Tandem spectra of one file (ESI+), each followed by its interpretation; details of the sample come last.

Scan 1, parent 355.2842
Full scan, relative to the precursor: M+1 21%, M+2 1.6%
57.0707, 0.215 [C4H9+]
67.0550, 0.200 [C5H7+]
69.0708, 0.484 [C5H9+]
71.0863, 0.875 [C5H11+]
81.0708, 0.379 [C6H9+]
83.0863, 0.734 [C6H11+]
95.0862, 0.529 [C7H11+]
97.1019, 0.783 [C7H13+]
99.0810, 1.000 [C6H11O+]
109.1016, 0.399 [C8H13+]
111.1173, 0.307 [C8H15+]
123.1168, 0.293 [C9H15+]
137.1326, 0.233 [C10H17+]
149.1332, 0.213 [C11H17+]
151.1485, 0.232 [C11H19+]
245.2274, 0.191 [C18H29+ (C3H10O4 lost)]
299.2590, 0.255 [C18H35O3+ (C3H4O lost)]
355.2849, 0.358 [C21H39O4+ (precursor)]
Call: Composition C21H39O4+; not identified further. Observed at 9.5 min. Collision energy 30.

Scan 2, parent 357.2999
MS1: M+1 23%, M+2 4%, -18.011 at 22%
57.0706, 0.353 [C4H9+]
67.0549, 0.305 [C5H7+]
69.0705, 0.455 [C5H9+]
71.0861, 0.459 [C5H11+]
81.0705, 0.678 [C6H9+]
83.0863, 0.728 [C6H11+]
89.0603, 0.433
95.0862, 0.850 [C7H11+]
97.1016, 0.513 [C7H13+]
109.1015, 0.518 [C8H13+]
111.1176, 0.312 [C8H15+]
115.0394, 0.454
121.1016, 0.712 [C9H13+]
135.1171, 0.488 [C10H15+]
149.1329, 0.443 [C11H17+]
247.2426, 0.647 [C18H31+ (C3H10O4 lost)]
265.2532, 1.000 [C18H33O+ (C3H8O3 lost)]
339.2907, 0.731 [C21H39O3+ (H2O lost)]
Call: Lipid MG 18:1 (C21H40O4, [M+H]+), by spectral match. Class: monoacylglycerol. Observed at 9.8 min. Collision energy 30.

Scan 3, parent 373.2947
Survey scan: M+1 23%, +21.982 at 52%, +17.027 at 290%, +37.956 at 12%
57.0707, 0.508 [C4H9+]
67.0549, 0.260 [C5H7+]
69.0705, 0.319 [C5H9+]
71.0863, 0.583 [C5H11+]
81.0706, 0.469 [C6H9+]
83.0862, 0.376 [C6H11+]
95.0860, 0.401 [C7H11+]
97.1016, 0.366 [C7H13+]
107.0862, 0.280 [C8H11+]
109.1019, 0.493 [C8H13+]
111.1175, 0.296 [C8H15+]
115.0394, 0.491 [C5H7O3+]
123.1172, 0.371 [C9H15+]
141.1277, 1.000 [C9H17O+]
245.2267, 0.269 [C18H29+ (C3H12O5 lost)]
253.2528, 0.327 [C17H33O+ (C4H8O4 lost)]
299.2592, 0.305 [C18H35O3+ (C3H6O2 lost)]
355.2848, 0.540 [C21H39O4+ (H2O lost)]
Call: C21H41O5+; most likely C21H40O5 as [M+H]+. No structure assigned. Class: Glycerolipids. Observed at 10.3 min. Collision energy 30.

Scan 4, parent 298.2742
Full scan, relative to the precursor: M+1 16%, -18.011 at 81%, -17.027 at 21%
57.0707, 0.290 [C4H9+]
67.0550, 0.452 [C5H7+]
69.0707, 0.799 [C5H9+]
71.0862, 0.290 [C5H11+]
81.0707, 1.000 [C6H9+]
83.0863, 0.696 [C6H11+]
95.0862, 0.745 [C7H11+]
97.1019, 0.664 [C7H13+]
107.0861, 0.242 [C8H11+ (C10H25NO2 lost)]
109.1020, 0.883 [C8H13+ (C10H23NO2 lost)]
111.1172, 0.337 [C8H15+ (C10H21NO2 lost)]
121.1018, 0.311 [C9H13+ (C9H23NO2 lost)]
123.1174, 0.365 [C9H15+ (C9H21NO2 lost)]
147.1175, 0.255 [C11H15+ (C7H21NO2 lost)]
161.1325, 0.311 [C12H17+ (C6H19NO2 lost)]
165.1646, 0.239 [C12H21+ (C6H15NO2 lost)]
245.2255, 0.598
263.2378, 0.374 [C18H31O+ (H2O + NH3 lost)]
Call: Composition C18H36NO2+; not identified further. Observed at 10.3 min. Collision energy 30.

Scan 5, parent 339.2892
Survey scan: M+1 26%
69.0706, 0.942 [C5H9+]
71.0147, 0.477
81.0708, 0.906 [C6H9+]
83.0863, 0.535 [C6H11+]
95.0861, 0.936 [C7H11+]
96.0886, 0.367
97.0651, 0.459 [C6H9O+]
97.1016, 0.576 [C7H13+]
99.9421, 0.367
104.9849, 0.411
109.1017, 0.684 [C8H13+]
111.1173, 0.593 [C8H15+]
135.1176, 0.607 [C10H15+]
252.9525, 0.390
264.8831, 0.427
274.8549, 0.668
326.9330, 0.407
339.2887, 1.000 [C21H39O3+ (precursor)]
Call: Composition C21H39O3+; not identified further. Possibly formed in the source. Observed at 10.5 min. Collision energy 30.

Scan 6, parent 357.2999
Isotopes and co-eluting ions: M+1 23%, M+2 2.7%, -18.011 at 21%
57.0706, 0.400 [C4H9+]
67.0549, 0.399 [C5H7+]
69.0707, 0.646 [C5H9+]
71.0862, 0.372 [C5H11+]
81.0707, 0.556 [C6H9+]
83.0864, 0.719 [C6H11+]
89.0603, 0.427
95.0863, 1.000 [C7H11+]
97.1018, 0.779 [C7H13+]
107.0862, 0.363 [C8H11+]
109.1018, 0.647 [C8H13+]
115.0394, 0.542
121.1016, 0.818 [C9H13+]
135.1173, 0.952 [C10H15+]
149.1327, 0.481 [C11H17+]
247.2417, 0.691 [C18H31+ (C3H10O4 lost)]
265.2523, 0.887 [C18H33O+ (C3H8O3 lost)]
339.2898, 0.757 [C21H39O3+ (H2O lost)]
Call: MG 18:1, C21H40O4, [M+H]+ (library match). Class: monoacylglycerol. Observed at 10.6 min. Collision energy 30.

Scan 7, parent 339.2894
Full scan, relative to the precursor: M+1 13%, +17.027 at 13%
59.0497, 0.409 [C3H7O+]
69.0706, 0.751 [C5H9+]
95.0861, 0.669 [C7H11+]
109.1017, 0.695 [C8H13+]
111.1173, 0.730 [C8H15+]
121.1013, 0.622 [C9H13+]
137.1311, 0.518
161.8030, 0.472
165.0401, 0.453
264.9090, 0.462
339.2888, 1.000 [C21H39O3+ (precursor)]
Call: Composition C21H39O3+; not identified further. Observed at 11.0 min. Collision energy 30.

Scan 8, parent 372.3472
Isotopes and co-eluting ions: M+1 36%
57.0706, 0.474 [C4H9+]
67.0552, 0.313 [C5H7+]
69.0707, 0.587 [C5H9+]
71.0862, 0.639 [C5H11+]
81.0706, 0.622 [C6H9+]
83.0863, 0.927 [C6H11+]
95.0862, 1.000 [C7H11+]
97.0652, 0.249 [C6H9O+]
97.1015, 0.945 [C7H13+]
107.0860, 0.246 [C8H11+]
109.1019, 0.659 [C8H13+]
111.0809, 0.267 [C7H11O+]
111.1174, 0.684 [C8H15+]
135.1180, 0.250 [C10H15+]
175.1487, 0.334 [C13H19+ (C9H27NO3 lost)]
245.2271, 0.243
248.9003, 0.957
266.9120, 0.682
Call: Composition C22H46NO3+; not identified further. Observed at 11.0 min. Collision energy 30.

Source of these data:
Organism listed for the study: Reticulitermes speratus
Mass spectrometer: Q Exactive
Run details: organism: Reticulitermes speratus; tissue: Queen food; isolate: QF_MT552
